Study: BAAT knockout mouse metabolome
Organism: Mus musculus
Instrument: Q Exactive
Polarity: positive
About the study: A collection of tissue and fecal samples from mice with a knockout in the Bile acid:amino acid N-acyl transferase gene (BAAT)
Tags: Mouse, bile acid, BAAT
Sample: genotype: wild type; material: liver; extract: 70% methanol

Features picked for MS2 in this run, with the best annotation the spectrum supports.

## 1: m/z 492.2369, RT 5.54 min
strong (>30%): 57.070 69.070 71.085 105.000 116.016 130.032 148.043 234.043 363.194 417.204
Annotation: Likely formula C21H37N3O8S ([M+H]+, ion C21H38N3O8S+). Likely class: Carboxylic acids and derivatives.
Ranked candidates for C21H37N3O8S [M+H]+: CCCCC(CC)COC(=O)CCSCC(NC(=O)CCC(N)C(=O)O)C(=O)NCC(=O)O (in silico) (0.13) | CCCCCCCCOC(=O)CCSCC(NC(=O)CCC(N)C(=O)O)C(=O)NCC(=O)O (in silico) (0.04) | other (0.83)
Peak assignments: 417.204 C19H33N2O6S+ loss of C2H5NO2 | 363.194 C16H31N2O5S+ | 234.043 C8H12NO5S+ | 148.043 C5H10NO2S+ | 130.032 C5H8NOS+ | 116.016 C4H6NOS+ | 105.000 C3H5O2S+ | 71.085 C5H11+ | 69.070 C5H9+ | 57.070 C4H9+

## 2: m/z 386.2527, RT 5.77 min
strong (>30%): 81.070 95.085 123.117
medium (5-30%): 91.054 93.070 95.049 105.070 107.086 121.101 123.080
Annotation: Likely formula C20H32O6 ([M+NH4]+, ion C20H36NO6+).
Peak assignments: 123.117 C9H15+ | 123.080 C8H11O+ | 121.101 C9H13+ | 107.086 C8H11+ | 105.070 C8H9+ | 95.085 C7H11+ | 95.049 C6H7O+ | 93.070 C7H9+ | 91.054 C7H7+ | 81.070 C6H9+

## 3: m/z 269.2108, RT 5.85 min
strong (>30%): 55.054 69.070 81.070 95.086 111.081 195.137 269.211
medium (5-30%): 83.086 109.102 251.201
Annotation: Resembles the [M+H]+ spectrum of FA 16:1 (m/z 255.2319); the precursor differs by +O -H2. So [M+H]+ of C16H28O3. Most simply CH2 oxidized to a carbonyl, position undetermined. The formula is firmer than the structure.
Peak assignments: 269.211 precursor | 251.201 C16H27O2+ loss of H2O | 195.137 C12H19O2+ loss of C4H10O | 111.081 C7H11O+ | 109.102 C8H13+ | 95.086 C7H11+ | 83.086 C6H11+ | 81.070 C6H9+ | 69.070 C5H9+ | 55.054 C4H7+

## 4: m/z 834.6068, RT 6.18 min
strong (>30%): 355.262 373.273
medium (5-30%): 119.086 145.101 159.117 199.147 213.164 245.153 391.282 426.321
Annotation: Ion formula C48H84NO10+; adduct and structure open.
Peak assignments: 426.321 C24H44NO5+ | 391.282 C24H39O4+ | 373.273 C24H37O3+ | 355.262 C24H35O2+ | 245.153 C16H21O2+ | 213.164 C16H21+ | 199.147 C15H19+ | 159.117 C12H15+ | 145.101 C11H13+ | 119.086 C9H11+

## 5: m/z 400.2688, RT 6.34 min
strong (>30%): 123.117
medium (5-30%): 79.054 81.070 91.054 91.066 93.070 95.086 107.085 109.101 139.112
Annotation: Likely formula C21H34O6 ([M+NH4]+, ion C21H38NO6+).
Peak assignments: 139.112 C9H15O+ | 123.117 C9H15+ | 109.101 C8H13+ | 107.085 C8H11+ | 95.086 C7H11+ | 93.070 C7H9+ | 91.054 C7H7+ | 81.070 C6H9+ | 79.054 C6H7+

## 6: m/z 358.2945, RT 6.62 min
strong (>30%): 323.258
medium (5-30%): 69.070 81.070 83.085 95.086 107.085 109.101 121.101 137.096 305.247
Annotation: Ion formula C20H40NO4+; adduct and structure open.
Peak assignments: 323.258 C20H35O3+ loss of H2O + NH3 | 305.247 C20H33O2+ loss of 2 H2O + NH3 | 137.096 C9H13O+ | 121.101 C9H13+ | 109.101 C8H13+ | 107.085 C8H11+ | 95.086 C7H11+ | 83.085 C6H11+ | 81.070 C6H9+ | 69.070 C5H9+

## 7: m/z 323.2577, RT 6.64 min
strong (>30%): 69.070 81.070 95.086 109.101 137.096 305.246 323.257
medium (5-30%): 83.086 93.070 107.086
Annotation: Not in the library, but it fragments like FA 20:3 offset by +15.9949 = +O. Ion C20H35O3+, neutral C20H34O3. Treat the relationship as a lead only. Co-elutes with 6, which gives this ion as a fragment: possibly formed in the source.
Peak assignments: 323.257 precursor | 305.246 C20H33O2+ loss of H2O | 137.096 C9H13O+ | 109.101 C8H13+ | 107.086 C8H11+ | 95.086 C7H11+ | 93.070 C7H9+ | 83.086 C6H11+ | 81.070 C6H9+ | 69.070 C5H9+

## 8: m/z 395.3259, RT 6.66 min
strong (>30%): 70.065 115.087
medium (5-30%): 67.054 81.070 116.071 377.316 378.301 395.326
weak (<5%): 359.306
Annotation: Likely formula C23H42N2O3 ([M+H]+, ion C23H43N2O3+). Likely class: Carboxylic acids and derivatives.
Peak assignments: 395.326 precursor | 378.301 C23H40NO3+ loss of NH3 | 377.316 C23H41N2O2+ loss of H2O | 359.306 C23H39N2O+ loss of 2 H2O | 116.071 C5H10NO2+ | 115.087 C5H11N2O+ | 81.070 C6H9+ | 70.065 C4H8N+ | 67.054 C5H7+
